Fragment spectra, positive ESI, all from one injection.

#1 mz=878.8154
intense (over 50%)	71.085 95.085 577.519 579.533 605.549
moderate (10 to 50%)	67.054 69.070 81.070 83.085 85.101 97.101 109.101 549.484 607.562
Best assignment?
Level 3: TG 52:1 | C55H104O6 | [M+NH4]+. Only the total of carbons and double bonds is known. It comes off at 27.1 min. Energy setting: 30.
Peaks: 605.549 C39H73O4+ | 579.533 C37H71O4+ | 577.519 C37H69O4+ | 109.101 C8H13+ | 97.101 C7H13+ | 95.085 C7H11+ | 85.101 C6H13+ | 83.085 C6H11+ | 81.070 C6H9+ | 71.085 C5H11+ | 69.070 C5H9+ | 67.054 C5H7+

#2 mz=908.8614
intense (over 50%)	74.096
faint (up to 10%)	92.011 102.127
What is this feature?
The ion is C57H114NO6+. Likely class: Glycerolipids. Estimated probability 0.96. It comes off at 27.1 min. Energy setting: 30.

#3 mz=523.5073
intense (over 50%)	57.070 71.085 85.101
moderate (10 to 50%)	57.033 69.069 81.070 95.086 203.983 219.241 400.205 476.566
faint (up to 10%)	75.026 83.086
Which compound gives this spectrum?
Ion formula probably C34H67O3+. Estimated probability 0.62. It comes off at 26.7 min. Energy setting: 30.
Peaks: 95.086 C7H11+ | 85.101 C6H13+ | 83.086 C6H11+ | 81.070 C6H9+ | 71.085 C5H11+ | 69.069 C5H9+ | 57.070 C4H9+ | 57.033 C3H5O+

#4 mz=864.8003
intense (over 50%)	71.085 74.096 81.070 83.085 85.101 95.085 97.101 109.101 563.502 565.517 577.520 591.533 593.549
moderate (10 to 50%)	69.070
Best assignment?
The ion is C54H106NO6+. Estimated probability 1.00. It comes off at 26.8 min. Energy setting: 30.
Peaks: 593.549 C38H73O4+ | 591.533 C38H71O4+ | 565.517 C36H69O4+ | 563.502 C36H67O4+ | 109.101 C8H13+ | 97.101 C7H13+ | 95.085 C7H11+ | 85.101 C6H13+ | 83.085 C6H11+ | 81.070 C6H9+ | 71.085 C5H11+ | 69.070 C5H9+

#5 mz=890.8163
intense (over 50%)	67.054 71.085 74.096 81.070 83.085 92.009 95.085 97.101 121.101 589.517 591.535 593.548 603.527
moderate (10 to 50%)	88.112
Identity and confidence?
The ion is C56H108NO6+. Estimated probability 0.99. It comes off at 26.8 min. Energy setting: 30.
Peaks: 593.548 C38H73O4+ | 591.535 C38H71O4+ | 589.517 C38H69O4+ | 121.101 C9H13+ | 97.101 C7H13+ | 95.085 C7H11+ | 83.085 C6H11+ | 81.070 C6H9+ | 71.085 C5H11+ | 67.054 C5H7+

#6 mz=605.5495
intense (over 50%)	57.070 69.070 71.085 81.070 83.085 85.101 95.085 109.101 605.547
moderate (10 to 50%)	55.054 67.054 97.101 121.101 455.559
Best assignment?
Ion formula probably C39H73O4+. Estimated probability 0.83. It comes off at 26.9 min. Energy setting: 30.
Peaks: 605.547 C39H73O4+ (precursor) | 121.101 C9H13+ | 109.101 C8H13+ | 97.101 C7H13+ | 95.085 C7H11+ | 85.101 C6H13+ | 83.085 C6H11+ | 81.070 C6H9+ | 71.085 C5H11+ | 69.070 C5H9+ | 67.054 C5H7+ | 57.070 C4H9+ | 55.054 C4H7+

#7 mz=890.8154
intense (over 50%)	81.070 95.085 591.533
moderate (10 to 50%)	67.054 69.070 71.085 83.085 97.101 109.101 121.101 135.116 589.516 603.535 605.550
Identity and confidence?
The ion is C56H108NO6+. Likely class: Glycerolipids. Estimated probability 1.00. It comes off at 26.7 min. Energy setting: 30.
Peaks: 605.550 C39H73O4+ | 603.535 C39H71O4+ | 591.533 C38H71O4+ | 589.516 C38H69O4+ | 135.116 C10H15+ | 121.101 C9H13+ | 109.101 C8H13+ | 97.101 C7H13+ | 95.085 C7H11+ | 83.085 C6H11+ | 81.070 C6H9+ | 71.085 C5H11+ | 69.070 C5H9+ | 67.054 C5H7+

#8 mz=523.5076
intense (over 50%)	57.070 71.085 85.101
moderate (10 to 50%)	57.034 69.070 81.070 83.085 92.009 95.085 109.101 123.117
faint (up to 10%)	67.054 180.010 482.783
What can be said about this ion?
Ion formula probably C34H67O3+. Estimated probability 0.62. It comes off at 26.9 min. Energy setting: 30.
Peaks: 123.117 C9H15+ | 109.101 C8H13+ | 95.085 C7H11+ | 85.101 C6H13+ | 83.085 C6H11+ | 81.070 C6H9+ | 71.085 C5H11+ | 69.070 C5H9+ | 67.054 C5H7+ | 57.070 C4H9+ | 57.034 C3H5O+

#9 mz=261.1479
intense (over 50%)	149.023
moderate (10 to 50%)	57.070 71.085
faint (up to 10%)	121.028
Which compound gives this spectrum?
The ion is C16H21O3+. Estimated probability 1.00. It comes off at 26.8 min. Energy setting: 30.
Peaks: 149.023 C8H5O3+ | 71.085 C5H11+ | 57.070 C4H9+

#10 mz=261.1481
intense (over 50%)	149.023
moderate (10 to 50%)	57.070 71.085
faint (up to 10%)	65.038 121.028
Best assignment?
The ion is C16H21O3+. Estimated probability 1.00. It comes off at 26.9 min. Energy setting: 30.
Peaks: 149.023 C8H5O3+ | 71.085 C5H11+ | 57.070 C4H9+

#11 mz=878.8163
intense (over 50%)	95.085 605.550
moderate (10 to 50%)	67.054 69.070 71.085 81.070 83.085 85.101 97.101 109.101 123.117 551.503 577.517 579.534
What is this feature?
[M+NH4]+ of TG 52:1, C55H104O6 (rule-based lipid annotation). It comes off at 26.9 min. Energy setting: 30.
Peaks: 605.550 C39H73O4+ | 579.534 C37H71O4+ | 577.517 C37H69O4+ | 551.503 C35H67O4+ | 123.117 C9H15+ | 109.101 C8H13+ | 97.101 C7H13+ | 95.085 C7H11+ | 85.101 C6H13+ | 83.085 C6H11+ | 81.070 C6H9+ | 71.085 C5H11+ | 69.070 C5H9+ | 67.054 C5H7+

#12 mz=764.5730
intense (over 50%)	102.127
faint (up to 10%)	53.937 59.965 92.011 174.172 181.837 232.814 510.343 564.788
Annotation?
No annotation. It comes off at 27.0 min. Energy setting: 30.

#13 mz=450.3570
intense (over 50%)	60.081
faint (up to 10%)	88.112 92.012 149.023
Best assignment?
The ion is C27H48NO4+. Estimated probability 0.97. It comes off at 27.1 min. Energy setting: 30.
Peaks: 149.023 C8H5O3+ | 60.081 C3H10N+

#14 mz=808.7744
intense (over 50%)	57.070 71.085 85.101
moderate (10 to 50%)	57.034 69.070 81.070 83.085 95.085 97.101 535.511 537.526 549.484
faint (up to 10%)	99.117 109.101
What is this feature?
Likely formula C51H98O5 ([M+NH4]+, ion C51H102NO5+). Estimated probability 0.97. It comes off at 26.9 min. Energy setting: 30.
Peaks: 109.101 C8H13+ | 99.117 C7H15+ | 97.101 C7H13+ | 95.085 C7H11+ | 85.101 C6H13+ | 83.085 C6H11+ | 81.070 C6H9+ | 71.085 C5H11+ | 69.070 C5H9+ | 57.070 C4H9+ | 57.034 C3H5O+

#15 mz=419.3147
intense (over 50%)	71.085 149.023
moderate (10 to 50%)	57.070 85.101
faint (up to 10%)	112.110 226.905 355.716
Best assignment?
The ion is C26H43O4+. Estimated probability 1.00. It comes off at 26.7 min. Energy setting: 30.
Peaks: 149.023 C8H5O3+ | 85.101 C6H13+ | 71.085 C5H11+ | 57.070 C4H9+

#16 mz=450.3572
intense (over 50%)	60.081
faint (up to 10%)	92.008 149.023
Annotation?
The ion is C27H48NO4+. Estimated probability 0.97. It comes off at 26.8 min. Energy setting: 30.
Peaks: 149.023 C8H5O3+ | 60.081 C3H10N+

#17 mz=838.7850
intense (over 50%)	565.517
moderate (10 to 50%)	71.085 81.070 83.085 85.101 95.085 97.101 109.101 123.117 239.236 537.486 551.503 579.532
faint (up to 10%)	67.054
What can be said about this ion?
Level 3: TG 49:0 | C52H100O6 | [M+NH4]+. It comes off at 26.8 min. Energy setting: 30.
Peaks: 579.532 C37H71O4+ | 565.517 C36H69O4+ | 551.503 C35H67O4+ | 537.486 C34H65O4+ | 239.236 C16H31O+ | 123.117 C9H15+ | 109.101 C8H13+ | 97.101 C7H13+ | 95.085 C7H11+ | 85.101 C6H13+ | 83.085 C6H11+ | 81.070 C6H9+ | 71.085 C5H11+ | 67.054 C5H7+

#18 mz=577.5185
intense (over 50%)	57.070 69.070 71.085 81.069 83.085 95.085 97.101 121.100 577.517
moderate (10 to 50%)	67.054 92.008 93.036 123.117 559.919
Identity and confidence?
Ion formula probably C37H69O4+. It comes off at 26.8 min. Energy setting: 30.
Peaks: 577.517 C37H69O4+ (precursor) | 123.117 C9H15+ | 121.100 C9H13+ | 97.101 C7H13+ | 95.085 C7H11+ | 83.085 C6H11+ | 81.069 C6H9+ | 71.085 C5H11+ | 69.070 C5H9+ | 67.054 C5H7+ | 57.070 C4H9+

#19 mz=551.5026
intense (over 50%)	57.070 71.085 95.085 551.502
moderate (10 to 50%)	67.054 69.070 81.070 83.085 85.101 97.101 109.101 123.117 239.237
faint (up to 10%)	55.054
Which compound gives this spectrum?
The ion is C35H67O4+. Estimated probability 1.00. It comes off at 26.7 min. Energy setting: 30.
Peaks: 551.502 C35H67O4+ (precursor) | 239.237 C16H31O+ | 123.117 C9H15+ | 109.101 C8H13+ | 97.101 C7H13+ | 95.085 C7H11+ | 85.101 C6H13+ | 83.085 C6H11+ | 81.070 C6H9+ | 71.085 C5H11+ | 69.070 C5H9+ | 67.054 C5H7+ | 57.070 C4H9+ | 55.054 C4H7+

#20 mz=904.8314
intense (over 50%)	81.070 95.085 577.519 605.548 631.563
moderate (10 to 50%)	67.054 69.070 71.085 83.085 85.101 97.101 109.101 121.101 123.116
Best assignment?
The ion is C57H110NO6+. Estimated probability 1.00. It comes off at 26.8 min. Energy setting: 30.
Peaks: 631.563 C41H75O4+ | 605.548 C39H73O4+ | 577.519 C37H69O4+ | 123.116 C9H15+ | 121.101 C9H13+ | 109.101 C8H13+ | 97.101 C7H13+ | 95.085 C7H11+ | 85.101 C6H13+ | 83.085 C6H11+ | 81.070 C6H9+ | 71.085 C5H11+ | 69.070 C5H9+ | 67.054 C5H7+

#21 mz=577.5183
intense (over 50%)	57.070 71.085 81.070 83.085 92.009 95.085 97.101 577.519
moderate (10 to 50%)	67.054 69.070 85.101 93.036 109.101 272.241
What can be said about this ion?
The ion is C37H69O4+. Estimated probability 1.00. It comes off at 26.9 min. Energy setting: 30.
Peaks: 577.519 C37H69O4+ (precursor) | 109.101 C8H13+ | 97.101 C7H13+ | 95.085 C7H11+ | 85.101 C6H13+ | 83.085 C6H11+ | 81.070 C6H9+ | 71.085 C5H11+ | 69.070 C5H9+ | 67.054 C5H7+ | 57.070 C4H9+

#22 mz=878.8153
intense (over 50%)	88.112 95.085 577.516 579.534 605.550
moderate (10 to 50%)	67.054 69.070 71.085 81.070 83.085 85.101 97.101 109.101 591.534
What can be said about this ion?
The ion is C55H108NO6+. Estimated probability 0.99. It comes off at 26.8 min. Energy setting: 30.
Peaks: 605.550 C39H73O4+ | 591.534 C38H71O4+ | 579.534 C37H71O4+ | 577.516 C37H69O4+ | 109.101 C8H13+ | 97.101 C7H13+ | 95.085 C7H11+ | 85.101 C6H13+ | 83.085 C6H11+ | 81.070 C6H9+ | 71.085 C5H11+ | 69.070 C5H9+ | 67.054 C5H7+

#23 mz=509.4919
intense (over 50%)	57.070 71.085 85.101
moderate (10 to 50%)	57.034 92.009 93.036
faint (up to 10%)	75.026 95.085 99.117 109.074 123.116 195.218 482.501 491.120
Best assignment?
Ion formula probably C33H65O3+. Estimated probability 0.80. It comes off at 26.7 min. Energy setting: 30.
Peaks: 123.116 C9H15+ | 99.117 C7H15+ | 95.085 C7H11+ | 85.101 C6H13+ | 71.085 C5H11+ | 57.070 C4H9+ | 57.034 C3H5O+

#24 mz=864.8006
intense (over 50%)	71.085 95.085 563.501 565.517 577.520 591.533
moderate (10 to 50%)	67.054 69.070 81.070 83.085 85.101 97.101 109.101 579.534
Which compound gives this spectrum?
Level 3: TG 51:1 | C54H102O6 | [M+NH4]+. It comes off at 26.7 min. Energy setting: 30.
Peaks: 591.533 C38H71O4+ | 579.534 C37H71O4+ | 565.517 C36H69O4+ | 563.501 C36H67O4+ | 109.101 C8H13+ | 97.101 C7H13+ | 95.085 C7H11+ | 85.101 C6H13+ | 83.085 C6H11+ | 81.070 C6H9+ | 71.085 C5H11+ | 69.070 C5H9+ | 67.054 C5H7+

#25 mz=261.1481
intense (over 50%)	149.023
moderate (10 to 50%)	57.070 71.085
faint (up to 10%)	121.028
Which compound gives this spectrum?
The ion is C16H21O3+. Estimated probability 1.00. It comes off at 27.1 min. Energy setting: 30.
Peaks: 149.023 C8H5O3+ | 71.085 C5H11+ | 57.070 C4H9+

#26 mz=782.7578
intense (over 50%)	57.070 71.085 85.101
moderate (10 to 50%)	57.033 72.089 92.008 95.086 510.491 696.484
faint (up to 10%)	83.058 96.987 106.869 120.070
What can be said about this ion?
Likely formula C49H96O5 ([M+NH4]+, ion C49H100NO5+). Estimated probability 0.90. It comes off at 26.8 min. Energy setting: 30.
Peaks: 95.086 C7H11+ | 85.101 C6H13+ | 71.085 C5H11+ | 57.070 C4H9+ | 57.033 C3H5O+

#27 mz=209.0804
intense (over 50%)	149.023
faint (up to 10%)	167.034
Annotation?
Likely formula C11H12O4 ([M+H]+, ion C11H13O4+). Likely class: Benzene and substituted derivatives. Estimated probability 1.00. It comes off at 27.0 min. Energy setting: 30.
Peaks: 149.023 C8H5O3+ loss of C3H8O
Structure candidates for C11H12O4 [M+H]+, most likely first: 2-propoxycarbonylbenzoic acid, CCCOC(=O)c1ccccc1C(=O)O: 0.27 | none of these: 0.73

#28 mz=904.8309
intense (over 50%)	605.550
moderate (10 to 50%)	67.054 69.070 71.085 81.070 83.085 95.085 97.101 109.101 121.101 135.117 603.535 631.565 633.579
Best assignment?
triacylglycerol; TG 54:2; C57H106O6; [M+NH4]+. Only the total of carbons and double bonds is known. It comes off at 27.0 min. Energy setting: 30.
Peaks: 633.579 C41H77O4+ | 631.565 C41H75O4+ | 605.550 C39H73O4+ | 603.535 C39H71O4+ | 135.117 C10H15+ | 121.101 C9H13+ | 109.101 C8H13+ | 97.101 C7H13+ | 95.085 C7H11+ | 83.085 C6H11+ | 81.070 C6H9+ | 71.085 C5H11+ | 69.070 C5H9+ | 67.054 C5H7+

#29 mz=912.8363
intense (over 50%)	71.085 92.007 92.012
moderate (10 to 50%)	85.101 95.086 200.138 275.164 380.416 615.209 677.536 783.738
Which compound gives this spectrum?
The ion is C59H110NO5+. This ion alone may not settle the call. Estimated probability 0.91. It comes off at 27.0 min. Energy setting: 30.
Peaks: 783.738 C56H95O+ | 95.086 C7H11+ | 85.101 C6H13+ | 71.085 C5H11+

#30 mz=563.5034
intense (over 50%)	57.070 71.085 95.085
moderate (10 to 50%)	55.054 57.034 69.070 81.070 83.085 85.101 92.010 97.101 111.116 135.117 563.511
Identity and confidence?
The ion is C36H67O4+. Likely class: Glycerolipids. Estimated probability 0.99. It comes off at 26.8 min. Energy setting: 30.
Peaks: 135.117 C10H15+ | 111.116 C8H15+ | 97.101 C7H13+ | 95.085 C7H11+ | 85.101 C6H13+ | 83.085 C6H11+ | 81.070 C6H9+ | 71.085 C5H11+ | 69.070 C5H9+ | 57.070 C4H9+ | 57.034 C3H5O+ | 55.054 C4H7+

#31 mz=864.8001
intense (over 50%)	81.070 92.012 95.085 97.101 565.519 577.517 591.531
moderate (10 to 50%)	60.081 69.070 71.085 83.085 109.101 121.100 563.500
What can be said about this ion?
The ion is C54H106NO6+. Estimated probability 1.00. It comes off at 27.0 min. Energy setting: 30.
Peaks: 591.531 C38H71O4+ | 577.517 C37H69O4+ | 565.519 C36H69O4+ | 563.500 C36H67O4+ | 121.100 C9H13+ | 109.101 C8H13+ | 97.101 C7H13+ | 95.085 C7H11+ | 83.085 C6H11+ | 81.070 C6H9+ | 71.085 C5H11+ | 69.070 C5H9+

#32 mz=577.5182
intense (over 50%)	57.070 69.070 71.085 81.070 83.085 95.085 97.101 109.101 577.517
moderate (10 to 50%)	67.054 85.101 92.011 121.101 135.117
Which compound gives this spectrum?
The ion is C37H69O4+. Likely class: Glycerolipids. Estimated probability 1.00. It comes off at 27.1 min. Energy setting: 30.
Peaks: 577.517 C37H69O4+ (precursor) | 135.117 C10H15+ | 121.101 C9H13+ | 109.101 C8H13+ | 97.101 C7H13+ | 95.085 C7H11+ | 85.101 C6H13+ | 83.085 C6H11+ | 81.070 C6H9+ | 71.085 C5H11+ | 69.070 C5H9+ | 67.054 C5H7+ | 57.070 C4H9+

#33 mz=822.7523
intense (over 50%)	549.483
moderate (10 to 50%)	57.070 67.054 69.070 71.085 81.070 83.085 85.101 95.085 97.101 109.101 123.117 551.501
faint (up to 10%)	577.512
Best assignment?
triacylglycerol; TG 48:1; C51H96O6; [M+NH4]+. Only the total of carbons and double bonds is known. It comes off at 27.0 min. Energy setting: 30.
Peaks: 551.501 C35H67O4+ | 123.117 C9H15+ | 109.101 C8H13+ | 97.101 C7H13+ | 95.085 C7H11+ | 85.101 C6H13+ | 83.085 C6H11+ | 81.070 C6H9+ | 71.085 C5H11+ | 69.070 C5H9+ | 67.054 C5H7+ | 57.070 C4H9+

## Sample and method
Species: Mus musculus
Mass spectrometer: Thermo Q Exactive Orbitrap
Run details: material: differentiated adipocytes (cultured cells); treatment: even-chain fatty acid mix (FA 16:0, FA 16:1(9Z)); time: 96 h; dose: 100 uM; strain: 3T3-L1; genotype: wild type
Project: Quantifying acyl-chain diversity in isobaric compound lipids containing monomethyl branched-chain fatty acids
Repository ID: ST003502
